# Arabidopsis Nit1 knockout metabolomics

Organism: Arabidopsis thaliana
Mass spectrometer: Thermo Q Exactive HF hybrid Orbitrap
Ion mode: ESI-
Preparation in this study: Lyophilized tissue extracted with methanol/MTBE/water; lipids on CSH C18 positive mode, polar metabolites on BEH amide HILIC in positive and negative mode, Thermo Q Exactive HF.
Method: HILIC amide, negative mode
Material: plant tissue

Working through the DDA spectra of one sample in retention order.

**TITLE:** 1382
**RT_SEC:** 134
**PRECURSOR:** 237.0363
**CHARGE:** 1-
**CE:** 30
61.987 [100%] 84.008 [9%] [C3H2NO2-] 87.008 [46%] [C3H3O3-]
100.932 [4%] 115.920 [8%] 126.019 [3%]
129.018 [3%] 144.923 [3%] 147.029 [4%] [C5H7O5-]
174.041 [3%]
-> Composition C6H9N2O8-; not identified further. Likely class: Organooxygen compounds.

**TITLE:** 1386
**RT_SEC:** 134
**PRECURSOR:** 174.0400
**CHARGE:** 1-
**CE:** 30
71.013 [2%] 83.013 [3%] 84.008 [8%] [C3H2NO2-]
87.008 [100%] [C3H3O3-] 99.008 [8%] [C4H3O3-] 126.019 [8%] [C5H4NO3-]
-> Best ion formula, uncertain: C6H8NO5-.

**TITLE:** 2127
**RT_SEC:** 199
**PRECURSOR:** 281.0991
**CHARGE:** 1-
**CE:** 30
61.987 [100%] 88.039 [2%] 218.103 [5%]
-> Composition C9H17N2O8-; not identified further.

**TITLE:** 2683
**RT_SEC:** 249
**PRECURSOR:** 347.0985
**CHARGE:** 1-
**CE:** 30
71.012 [17%] [C3H3O2-] 101.023 [12%] [C4H5O3-] 113.024 [15%] [C5H5O3-]
123.008 [22%] 138.031 [100%] 139.039 [40%] [C7H7O3-]
142.998 [12%] [C5H3O5-] 161.045 [32%] [C6H9O5-] 181.051 [15%]
301.093 [77%]
-> Composition C14H19O10-; not identified further. Likely class: Organooxygen compounds.

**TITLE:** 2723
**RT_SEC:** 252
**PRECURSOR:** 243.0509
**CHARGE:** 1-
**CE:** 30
57.033 [22%] [C3H5O-] 59.013 [11%] [C2H3O2-] 73.028 [13%] [C3H5O2-]
89.023 [79%] [C3H5O3-] 111.008 [56%] [C5H3O3-] 113.023 [52%] [C5H5O3-]
139.003 [100%] 153.018 [47%] [C7H5O4-] 171.029 [15%] [C7H7O5-]
243.051 [40%] [C10H11O7- (precursor)]
-> Ion C10H11O7-, likely [M-H]- of C10H12O7; structure open.

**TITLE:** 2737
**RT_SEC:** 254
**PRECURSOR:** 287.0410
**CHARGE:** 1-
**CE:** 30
71.012 [9%] [C3H3O2-] 111.008 [10%] [C5H3O3-] 112.987 [49%] [C4HO4-]
113.023 [15%] [C5H5O3-] 115.003 [60%] [C4H3O4-] 139.003 [17%]
153.018 [10%] [C7H5O4-] 169.013 [11%] [C7H5O5-] 171.029 [16%] [C7H7O5-]
175.024 [100%] [C6H7O6-]
-> Best ion formula, uncertain: C11H11O9-.

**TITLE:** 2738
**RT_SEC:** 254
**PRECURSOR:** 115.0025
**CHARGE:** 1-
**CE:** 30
55.033 [7%] 59.013 [56%] [C2H3O2-] 71.013 [36%] [C3H3O2-]
87.008 [100%] [C3H3O3-] 95.965 [7%] 115.002 [32%] [C4H3O4- (precursor)]
-> Composition C4H3O4-; not identified further.

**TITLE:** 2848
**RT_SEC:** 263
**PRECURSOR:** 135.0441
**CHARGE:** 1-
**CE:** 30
91.049 [11%] 91.054 [63%] [C7H7-] 135.043 [100%] [C8H7O2- (precursor)]
-> Composition C8H7O2-; not identified further. May be an in-source fragment.

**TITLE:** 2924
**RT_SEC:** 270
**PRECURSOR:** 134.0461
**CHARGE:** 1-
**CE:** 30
92.024 [6%] [C4H2N3-] 99.909 [1%] 107.035 [23%] [C4H3N4-]
125.970 [1%] 134.046 [100%] [C5H4N5- (precursor)]
-> Ion C5H4N5-, likely [M-H]- of C5H5N5; structure open.
Structure candidates for C5H5N5 [M-H]-, most likely first: Adenine, Nc1nc[nH]c2ncnc1-2 0.32 | 1H-Pyrazolo[3,4-d]pyrimidin-4-amine, Nc1ncnc2[nH]ncc12 0.07 | something else 0.61

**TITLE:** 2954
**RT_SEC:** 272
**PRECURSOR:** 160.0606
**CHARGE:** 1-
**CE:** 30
61.987 [13%] 98.024 [100%] [C4H4NO2-] 112.039 [3%]
114.055 [25%] [C5H8NO2-] 116.070 [3%] 124.039 [3%]
142.050 [90%] [C6H8NO3-] 160.061 [2%] [C6H10NO4- (precursor)]
-> Best ion formula, uncertain: C6H10NO4-.

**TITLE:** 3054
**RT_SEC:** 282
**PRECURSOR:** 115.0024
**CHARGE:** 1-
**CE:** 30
59.013 [65%] [C2H3O2-] 71.013 [34%] [C3H3O2-] 87.008 [100%] [C3H3O3-]
-> Composition C4H3O4-; not identified further.

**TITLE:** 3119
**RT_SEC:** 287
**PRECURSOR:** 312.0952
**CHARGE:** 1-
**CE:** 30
134.046 [100%] [C5H4N5-] 266.089 [6%] [C10H12N5O4-]
-> Composition C11H14N5O6-; not identified further.

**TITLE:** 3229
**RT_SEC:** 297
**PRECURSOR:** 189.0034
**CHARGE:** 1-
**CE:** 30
55.018 [2%] 59.013 [100%] [C2H3O2-] 60.992 [6%] [CHO3-]
71.013 [30%] [C3H3O2-] 72.992 [2%] 87.008 [2%]
89.023 [51%] [C3H5O3-] 99.008 [2%] 115.003 [7%] [C4H3O4-]
117.018 [11%] [C4H5O4-]
-> Composition C6H5O7-; not identified further. This ion alone may not settle the call.

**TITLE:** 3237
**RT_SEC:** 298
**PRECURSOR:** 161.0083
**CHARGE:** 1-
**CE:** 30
59.013 [100%] [C2H3O2-] 71.013 [39%] [C3H3O2-] 71.049 [3%]
73.028 [8%] [C3H5O2-] 87.007 [32%] [C3H3O3-] 89.023 [34%] [C3H5O3-]
99.044 [12%] 115.039 [5%] 117.018 [6%] [C4H5O4-]
117.054 [9%]
-> Best ion formula, uncertain: C5H5O6-.

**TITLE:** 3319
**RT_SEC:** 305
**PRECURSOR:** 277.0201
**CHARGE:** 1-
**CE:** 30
75.007 [100%] [C2H3O3-] 99.008 [4%] [C4H3O3-] 103.003 [68%] [C3H3O4-]
112.987 [12%] [C4HO4-] 142.998 [73%] [C5H3O5-] 173.008 [13%] [C6H5O6-]
-> Ion C9H9O10-, likely [M-H]- of C9H10O10; structure open.

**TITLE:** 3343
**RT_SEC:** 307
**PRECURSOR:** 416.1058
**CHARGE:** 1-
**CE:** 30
74.990 [41%] [C2H3OS-] 79.956 [14%] 85.028 [3%]
95.951 [42%] 96.959 [100%] [HO4S-] 174.095 [2%]
259.013 [3%] 416.106 [47%] [C14H26NO9S2- (precursor)]
-> Ion C14H26NO9S2-, likely [M-H]- of C14H27NO9S2; structure open.
Structure candidates for C14H27NO9S2 [M-H]-, most likely first: CC(C)CCCCC(=NOS(=O)(=O)O)SC1OC(CO)C(O)C(O)C1O 0.30 | CCC(C)CCCC(=NOS(=O)(=O)O)SC1OC(CO)C(O)C(O)C1O (in silico) 0.04 | CCCCCCCC(=NOS(=O)(=O)O)SC1OC(CO)C(O)C(O)C1O (in silico) 0.04 | something else 0.62

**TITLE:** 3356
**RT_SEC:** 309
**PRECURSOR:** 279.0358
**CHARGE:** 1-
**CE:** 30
57.033 [7%] [C3H5O-] 71.013 [12%] [C3H3O2-] 83.013 [8%] [C4H3O2-]
87.008 [100%] [C3H3O3-] 99.008 [46%] [C4H3O3-] 111.008 [22%] [C5H3O3-]
112.987 [55%] [C4HO4-] 129.018 [10%] [C5H5O4-] 142.998 [17%] [C5H3O5-]
173.009 [12%] [C6H5O6-]
-> Composition C9H11O10-; not identified further. This ion alone may not settle the call.

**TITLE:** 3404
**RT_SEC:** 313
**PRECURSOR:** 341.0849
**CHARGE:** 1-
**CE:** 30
95.933 [2%] 96.941 [2%] [HO2S2-] 122.957 [1%] [C2H3O2S2-]
139.983 [2%] [C2H6NO2S2-] 146.081 [7%] [C6H12NO3-] 211.020 [1%] [C5H11N2O3S2-]
217.119 [1%] 239.017 [2%] 309.076 [1%]
341.085 [100%] [C11H21N2O6S2- (precursor)]
-> Ion C11H21N2O6S2-, likely [M-H]- of C11H22N2O6S2; structure open. Likely class: Carboxylic acids and derivatives.
Structure candidates for C11H22N2O6S2 [M-H]-, most likely first: CC(C)(CO)C(O)C(=O)NCCC(=O)NCCS(=O)(=O)S (in silico) 0.12 | something else 0.88

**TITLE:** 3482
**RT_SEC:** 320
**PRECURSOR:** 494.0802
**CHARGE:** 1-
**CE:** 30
74.990 [22%] [C2H3OS-] 79.956 [12%] 85.028 [2%]
95.951 [37%] 96.959 [100%] [HO4S-] 121.028 [8%] [C7H5O2-]
224.069 [3%] 259.012 [3%] 269.249 [33%]
494.080 [29%] [C18H24NO11S2- (precursor)]
-> Composition C18H24NO11S2-; not identified further.

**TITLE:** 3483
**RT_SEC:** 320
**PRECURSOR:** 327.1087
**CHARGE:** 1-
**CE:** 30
59.012 [4%] 121.065 [3%] 165.055 [100%] [C9H9O3-]
327.109 [3%] [C15H19O8- (precursor)]
-> Ion C15H19O8-, likely [M-H]- of C15H20O8; structure open.

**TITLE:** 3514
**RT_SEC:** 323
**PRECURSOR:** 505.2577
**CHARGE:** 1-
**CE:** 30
78.958 [4%] 152.995 [24%] [C3H6O5P-] 227.033 [6%] [C13H7O4-]
277.217 [100%] 505.258 [31%] [C24H42O9P- (precursor)]
-> Lipid: LPG 18:3 (C24H43O9P, [M-H]-).

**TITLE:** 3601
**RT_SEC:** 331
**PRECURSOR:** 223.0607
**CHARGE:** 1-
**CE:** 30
147.044 [5%] [C9H7O2-] 149.023 [60%] [C8H5O3-] 164.047 [100%]
179.071 [3%] 208.038 [4%] 223.061 [17%] [C11H11O5- (precursor)]
-> Composition C11H11O5-; not identified further. Likely class: Cinnamic acids and derivatives.

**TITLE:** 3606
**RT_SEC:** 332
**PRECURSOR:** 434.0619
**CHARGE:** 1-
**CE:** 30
74.990 [27%] [C2H3OS-] 79.956 [10%] 85.028 [2%]
95.951 [34%] 96.959 [100%] [HO4S-] 192.051 [3%]
241.001 [2%] 259.013 [4%] [C7H15O4S3-] 274.991 [3%]
434.062 [65%] [C13H24NO9S3- (precursor)]
-> Composition C13H24NO9S3-; not identified further. Likely class: Organooxygen compounds.

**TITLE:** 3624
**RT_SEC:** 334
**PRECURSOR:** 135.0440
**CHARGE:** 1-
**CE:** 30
71.013 [17%] [C3H3O2-] 73.017 [10%] 91.054 [40%] [C7H7-]
117.007 [16%] 135.044 [100%] [C8H7O2- (precursor)]
-> Composition C8H7O2-; not identified further.
Structure candidates for C8H8O2 [M-H]-, most likely first: o-Toluic acid, Cc1ccccc1C(=O)O 0.07 | 4-Methylbenzoic acid, Cc1ccc(C(=O)O)cc1 0.03 | something else 0.90

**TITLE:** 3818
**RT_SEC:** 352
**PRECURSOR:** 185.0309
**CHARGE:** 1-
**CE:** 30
69.008 [5%] [C2HN2O-] 71.024 [10%] [C2H3N2O-] 72.008 [4%]
97.003 [100%] [C3HN2O2-] 99.019 [22%] [C3H3N2O2-] 114.030 [48%] [C3H4N3O2-]
124.999 [2%] 140.009 [35%] [C4H2N3O3-] 142.025 [76%] [C4H4N3O3-]
-> Best ion formula, uncertain: C5H5N4O4-.

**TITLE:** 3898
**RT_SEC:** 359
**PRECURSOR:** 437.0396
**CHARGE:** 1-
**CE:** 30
96.959 [100%] [HO4S-]
-> Composition C15H17O13S-; not identified further. This ion alone may not settle the call.

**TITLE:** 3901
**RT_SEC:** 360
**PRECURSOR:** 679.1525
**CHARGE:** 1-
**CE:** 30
71.013 [13%] [C3H3O2-] 115.003 [5%] [C4H3O4-] 149.023 [5%] [C8H5O3-]
164.047 [20%] 179.071 [3%] 208.037 [4%]
223.061 [100%] [C11H11O5-]
-> Composition C30H31O18-; not identified further.
Structure candidates for C15H16O9 [2M-H]-, most likely first: Sinapoyl malate, COc1cc(C=CC(=O)OC(CC(=O)O)C(=O)O)cc(OC)c1O 0.30 | sinapic acid (S)-malate ester, COc1cc(C=CC(=O)O)cc(OC)c1OC(=O)C(O)CC(=O)O 0.07 | something else 0.63

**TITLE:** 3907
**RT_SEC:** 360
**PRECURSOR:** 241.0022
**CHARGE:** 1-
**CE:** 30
80.964 [1%] 96.959 [31%] [HO4S-] 138.970 [2%] [C2H3O5S-]
152.985 [1%] 180.981 [1%] 241.002 [100%] [C6H9O8S- (precursor)]
-> Composition C6H9O8S-; not identified further.

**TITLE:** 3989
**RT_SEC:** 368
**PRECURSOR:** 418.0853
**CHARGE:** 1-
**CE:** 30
74.990 [38%] [C2H3OS-] 79.956 [7%] 95.951 [32%]
96.959 [100%] [HO4S-] 135.970 [3%] [C2H2NO4S-] 176.075 [4%] [C7H14NO2S-]
195.033 [4%] [C6H11O5S-] 259.012 [4%] [C6H11O9S-] 274.990 [4%]
418.085 [75%] [C13H24NO10S2- (precursor)]
-> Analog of 2-Hydroxy-3-butenyl-glucosinolate (C=CC(O)CC(=NOS(=O)(=O)O)SC1OC(CO)C(O)C(O)C1O); mass difference +30.0470, +C2H6. 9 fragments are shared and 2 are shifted. Ion C13H24NO10S2-, neutral C13H25NO10S2. Treat the relationship as a lead only.

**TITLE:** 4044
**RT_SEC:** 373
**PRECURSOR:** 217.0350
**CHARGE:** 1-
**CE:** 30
59.013 [7%] [C2H3O2-] 71.013 [7%] [C3H3O2-] 87.007 [6%] [C3H3O3-]
96.992 [10%] [C4HO3-] 115.003 [36%] [C4H3O4-] 157.013 [3%]
175.024 [100%] [C6H7O6-] 188.894 [4%] 217.035 [16%] [C8H9O7- (precursor)]
-> Ion C8H9O7-, likely [M-H]- of C8H10O7; structure open. Likely class: Dihydrofurans.
Structure candidates for C8H10O7 [M-H]-, most likely first: CC(=O)OC1=C(O)C(C(O)CO)OC1=O 0.25 | CC(=O)OC1=C(O)C(=O)OC1C(O)CO 0.25 | CC(=O)OCC(O)C1OC(=O)C(O)=C1O 0.06 | something else 0.44
